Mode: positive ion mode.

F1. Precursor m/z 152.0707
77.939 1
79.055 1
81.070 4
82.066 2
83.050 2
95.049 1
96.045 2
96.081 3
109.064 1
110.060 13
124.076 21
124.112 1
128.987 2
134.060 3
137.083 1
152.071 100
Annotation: The ion is C8H10NO2+. Elutes at 1.9 min.
Assigned peaks: m/z 79.055 C6H7+ (loss of C2H3NO2); m/z 81.070 C6H9+ (loss of C2HNO2); m/z 82.066 C5H8N+ (loss of C3H2O2); m/z 83.050 C5H7O+ (loss of C3H3NO); m/z 95.049 C6H7O+ (loss of C2H3NO); m/z 96.045 C5H6NO+ (loss of C3H4O); m/z 96.081 C6H10N+ (loss of C2O2); m/z 110.060 C6H8NO+ (loss of C2H2O); m/z 124.076 C7H10NO+ (loss of CO); m/z 134.060 C8H8NO+ (loss of H2O); m/z 152.071 precursor

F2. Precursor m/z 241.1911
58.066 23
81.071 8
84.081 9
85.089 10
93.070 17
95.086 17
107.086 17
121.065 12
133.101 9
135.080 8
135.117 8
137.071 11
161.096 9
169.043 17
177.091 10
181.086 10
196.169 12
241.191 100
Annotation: The ion is C13H25N2O2+. Another ion of the same compound would help confirm this. Elutes at 2.0 min.
Assigned peaks: m/z 58.066 C3H8N+; m/z 81.071 C6H9+; m/z 84.081 C5H10N+; m/z 93.070 C7H9+; m/z 95.086 C7H11+; m/z 107.086 C8H11+; m/z 121.065 C8H9O+; m/z 133.101 C10H13+; m/z 135.117 C10H15+; m/z 196.169 C12H22NO+ (loss of CH3NO); m/z 241.191 precursor

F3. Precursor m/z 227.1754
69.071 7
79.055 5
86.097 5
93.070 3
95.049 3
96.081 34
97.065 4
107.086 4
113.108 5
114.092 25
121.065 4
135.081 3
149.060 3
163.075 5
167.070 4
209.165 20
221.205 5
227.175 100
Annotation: The ion is C12H23N2O2+. Elutes at 1.9 min.
Assigned peaks: m/z 69.071 C5H9+; m/z 79.055 C6H7+; m/z 86.097 C5H12N+; m/z 93.070 C7H9+; m/z 95.049 C6H7O+; m/z 96.081 C6H10N+; m/z 97.065 C6H9O+; m/z 107.086 C8H11+; m/z 113.108 C6H13N2+; m/z 114.092 C6H12NO+; m/z 121.065 C8H9O+; m/z 135.081 C9H11O+ (loss of C3H12N2O); m/z 209.165 C12H21N2O+ (loss of H2O); m/z 227.175 precursor

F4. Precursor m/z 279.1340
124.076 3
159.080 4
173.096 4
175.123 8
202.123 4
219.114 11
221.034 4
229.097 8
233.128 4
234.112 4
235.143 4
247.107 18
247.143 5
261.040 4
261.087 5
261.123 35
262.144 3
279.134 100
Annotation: The ion is C14H19N2O4+. Elutes at 1.9 min.
Assigned peaks: m/z 124.076 C7H10NO+; m/z 159.080 C11H11O+; m/z 173.096 C12H13O+; m/z 175.123 C11H15N2+; m/z 202.123 C13H16NO+ (loss of CH3NO3); m/z 229.097 C13H13N2O2+ (loss of CH6O2); m/z 234.112 C13H16NO3+ (loss of CH3NO); m/z 247.107 C13H15N2O3+ (loss of CH4O); m/z 261.123 C14H17N2O3+ (loss of H2O); m/z 279.134 precursor

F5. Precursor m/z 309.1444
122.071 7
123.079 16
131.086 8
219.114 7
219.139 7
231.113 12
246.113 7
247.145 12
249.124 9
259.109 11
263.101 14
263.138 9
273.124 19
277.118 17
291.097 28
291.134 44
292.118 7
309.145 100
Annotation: The ion is C15H21N2O5+. Elutes at 1.8 min.
Assigned peaks: m/z 131.086 C10H11+; m/z 219.139 C14H19O2+ (loss of CH2N2O3); m/z 231.113 C13H15N2O2+ (loss of C2H6O3); m/z 246.113 C14H16NO3+ (loss of CH5NO2); m/z 247.145 C14H19N2O2+ (loss of CH2O3); m/z 249.124 C13H17N2O3+ (loss of C2H4O2); m/z 259.109 C14H15N2O3+ (loss of CH6O2); m/z 273.124 C15H17N2O3+ (loss of 2 H2O); m/z 277.118 C14H17N2O4+ (loss of CH4O); m/z 291.134 C15H19N2O4+ (loss of H2O); m/z 292.118 C15H18NO5+ (loss of NH3); m/z 309.145 precursor

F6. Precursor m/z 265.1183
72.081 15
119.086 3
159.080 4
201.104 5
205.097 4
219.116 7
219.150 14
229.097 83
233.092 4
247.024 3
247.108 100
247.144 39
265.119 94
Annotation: The ion is C13H17N2O4+. Elutes at 1.9 min.
Assigned peaks: m/z 72.081 C4H10N+; m/z 229.097 C13H13N2O2+ (loss of 2 H2O); m/z 233.092 C12H13N2O3+ (loss of CH4O); m/z 247.108 C13H15N2O3+ (loss of H2O); m/z 265.119 precursor

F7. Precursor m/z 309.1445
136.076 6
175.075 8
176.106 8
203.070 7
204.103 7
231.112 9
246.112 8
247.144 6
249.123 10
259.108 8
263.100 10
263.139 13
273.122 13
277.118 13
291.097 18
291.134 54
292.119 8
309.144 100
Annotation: The ion is C15H21N2O5+. Elutes at 2.0 min.
Assigned peaks: m/z 136.076 C8H10NO+; m/z 176.106 C11H14NO+; m/z 203.070 C12H11O3+; m/z 204.103 C12H14NO2+; m/z 246.112 C14H16NO3+ (loss of CH5NO2); m/z 247.144 C14H19N2O2+ (loss of CH2O3); m/z 259.108 C14H15N2O3+ (loss of CH6O2); m/z 263.139 C14H19N2O3+ (loss of CH2O2); m/z 277.118 C14H17N2O4+ (loss of CH4O); m/z 291.134 C15H19N2O4+ (loss of H2O); m/z 292.119 C15H18NO5+ (loss of NH3); m/z 309.144 precursor

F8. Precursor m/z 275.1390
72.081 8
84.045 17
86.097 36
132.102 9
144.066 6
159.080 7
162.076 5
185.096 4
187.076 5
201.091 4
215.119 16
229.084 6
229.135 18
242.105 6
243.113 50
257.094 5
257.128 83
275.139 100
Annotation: The ion is C15H19N2O3+. Elutes at 2.0 min.
Assigned peaks: m/z 72.081 C4H10N+; m/z 84.045 C4H6NO+; m/z 86.097 C5H12N+; m/z 132.102 C6H14NO2+; m/z 144.066 C6H10NO3+; m/z 159.080 C11H11O+; m/z 185.096 C13H13O+ (loss of C2H6N2O2); m/z 187.076 C12H11O2+ (loss of C3H8N2O); m/z 201.091 C13H13O2+ (loss of C2H6N2O); m/z 215.119 C13H15N2O+ (loss of C2H4O2); m/z 243.113 C14H15N2O2+ (loss of CH4O); m/z 257.128 C15H17N2O2+ (loss of H2O); m/z 275.139 precursor

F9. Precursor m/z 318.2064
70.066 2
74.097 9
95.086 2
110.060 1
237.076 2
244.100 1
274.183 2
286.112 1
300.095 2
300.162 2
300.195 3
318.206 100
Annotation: The ion is C19H28NO3+. Elutes at 2.0 min.
Assigned peaks: m/z 70.066 C4H8N+; m/z 74.097 C4H12N+; m/z 95.086 C7H11+; m/z 110.060 C6H8NO+; m/z 318.206 precursor

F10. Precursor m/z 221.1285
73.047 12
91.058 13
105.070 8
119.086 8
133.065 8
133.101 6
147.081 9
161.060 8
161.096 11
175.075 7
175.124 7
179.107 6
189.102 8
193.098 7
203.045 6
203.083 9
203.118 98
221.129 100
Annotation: Likely formula C12H16N2O2 ([M+H]+, ion C12H17N2O2+). Elutes at 1.9 min.
Assigned peaks: m/z 105.070 C8H9+; m/z 119.086 C9H11+; m/z 133.065 C9H9O+ (loss of C3H8N2O); m/z 133.101 C10H13+ (loss of C2H4N2O2); m/z 147.081 C10H11O+ (loss of C2H6N2O); m/z 161.060 C10H9O2+ (loss of C2H8N2); m/z 161.096 C11H13O+ (loss of CH4N2O); m/z 175.075 C11H11O2+ (loss of CH6N2); m/z 175.124 C11H15N2+ (loss of CH2O2); m/z 179.107 C11H15O2+ (loss of CH2N2); m/z 189.102 C11H13N2O+ (loss of CH4O); m/z 193.098 C10H13N2O2+ (loss of C2H4); m/z 203.118 C12H15N2O+ (loss of H2O); m/z 221.129 precursor

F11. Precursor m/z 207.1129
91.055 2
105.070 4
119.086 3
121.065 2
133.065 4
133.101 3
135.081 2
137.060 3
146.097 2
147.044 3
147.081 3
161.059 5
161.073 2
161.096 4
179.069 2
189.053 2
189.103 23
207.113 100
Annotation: The ion is C11H15N2O2+. Elutes at 1.9 min.
Assigned peaks: m/z 91.055 C7H7+; m/z 105.070 C8H9+; m/z 119.086 C9H11+ (loss of C2H4N2O2); m/z 121.065 C8H9O+ (loss of C3H6N2O); m/z 133.065 C9H9O+ (loss of C2H6N2O); m/z 133.101 C10H13+ (loss of CH2N2O2); m/z 135.081 C9H11O+ (loss of C2H4N2O); m/z 137.060 C8H9O2+ (loss of C3H6N2); m/z 146.097 C10H12N+ (loss of CH3NO2); m/z 147.044 C9H7O2+ (loss of C2H8N2); m/z 147.081 C10H11O+ (loss of CH4N2O); m/z 189.103 C11H13N2O+ (loss of H2O); m/z 207.113 precursor

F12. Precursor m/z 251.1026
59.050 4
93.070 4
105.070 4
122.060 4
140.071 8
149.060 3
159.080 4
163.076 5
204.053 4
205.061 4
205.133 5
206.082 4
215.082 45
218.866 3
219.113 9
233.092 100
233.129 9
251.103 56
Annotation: The ion is C12H15N2O4+. Elutes at 2.0 min.
Assigned peaks: m/z 59.050 C3H7O+; m/z 122.060 C7H8NO+; m/z 140.071 C7H10NO2+; m/z 163.076 C10H11O2+ (loss of C2H4N2O2); m/z 205.061 C10H9N2O3+ (loss of C2H6O); m/z 215.082 C12H11N2O2+ (loss of 2 H2O); m/z 233.092 C12H13N2O3+ (loss of H2O); m/z 251.103 precursor

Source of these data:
Source given for the study: environmental samples
MS platform: Q Exactive HF
Preparation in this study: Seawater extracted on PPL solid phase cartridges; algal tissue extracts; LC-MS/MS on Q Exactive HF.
Run details: extract: PPL solid phase extraction; material: seawater dissolved organic matter; water position: Mid_water; setting: kelp forest site 1
Dataset: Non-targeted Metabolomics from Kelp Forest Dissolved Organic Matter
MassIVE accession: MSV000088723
